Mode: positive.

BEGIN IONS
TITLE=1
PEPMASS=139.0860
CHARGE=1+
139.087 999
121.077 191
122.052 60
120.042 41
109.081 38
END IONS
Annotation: Likely formula C7H10N2O ([M+H]+, ion C7H11N2O+). Estimated probability 0.92. tR 266 s.
Peak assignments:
  m/z 121.077 C7H9N2+ (H2O lost)
  m/z 139.087 precursor
Ranked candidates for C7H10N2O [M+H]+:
  (5-cyclopropyl-1H-imidazol-2-yl)methanol, OCc1ncc(C2CC2)[nH]1, p=0.15
  (2-cyclopropyl-1H-imidazol-5-yl)methanol, OCc1cnc(C2CC2)[nH]1, p=0.06
  6-methyl-6,7-dihydro-5H-pyrrolo[1,2-a]imidazol-7-ol, CC1Cn2ccnc2C1O, p=0.06
  not listed, p=0.73

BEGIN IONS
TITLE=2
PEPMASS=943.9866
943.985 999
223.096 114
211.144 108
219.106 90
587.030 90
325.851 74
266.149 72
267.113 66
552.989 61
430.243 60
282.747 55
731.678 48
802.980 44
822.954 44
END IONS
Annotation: No confident match or formula. tR 299 s.

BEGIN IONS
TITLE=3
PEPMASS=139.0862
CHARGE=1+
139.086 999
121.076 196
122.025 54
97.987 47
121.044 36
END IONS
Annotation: Likely formula C7H10N2O ([M+H]+, ion C7H11N2O+). Estimated probability 0.92. tR 300 s.
Peak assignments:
  m/z 121.076 C7H9N2+ (H2O lost)
  m/z 139.086 precursor
Ranked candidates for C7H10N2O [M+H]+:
  (5-cyclopropyl-1H-imidazol-2-yl)methanol, OCc1ncc(C2CC2)[nH]1, p=0.12
  (2-cyclopropyl-1H-imidazol-5-yl)methanol, OCc1cnc(C2CC2)[nH]1, p=0.06
  (4-amino-5-methyl-3-pyridinyl)methanol, Cc1cncc(CO)c1N, p=0.06
  not listed, p=0.76

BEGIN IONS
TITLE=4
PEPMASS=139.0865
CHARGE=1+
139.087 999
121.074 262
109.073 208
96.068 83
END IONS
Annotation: Ion formula C7H11N2O+; adduct and structure open. Estimated probability 1.00. tR 301 s.
Peak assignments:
  m/z 121.074 C7H9N2+ (H2O lost)
  m/z 139.087 precursor

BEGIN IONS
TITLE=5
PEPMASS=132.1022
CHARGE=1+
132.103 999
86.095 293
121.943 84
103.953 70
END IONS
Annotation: Likely formula C6H13NO2 ([M+H]+, ion C6H14NO2+). Likely class: Carboxylic acids and derivatives. Estimated probability 0.95. tR 551 s.
Peak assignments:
  m/z 86.095 C5H12N+ (CH2O2 lost)
  m/z 132.103 precursor
Ranked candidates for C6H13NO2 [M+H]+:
  Isoleucine, CCC(C)C(N)C(=O)O, p=0.30
  Leucine, CC(C)CC(N)C(=O)O, p=0.05
  not listed, p=0.65

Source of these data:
Instrument: maXis
This injection: run type: blank
Study: Staphylococcus healthy skin isolates
MassIVE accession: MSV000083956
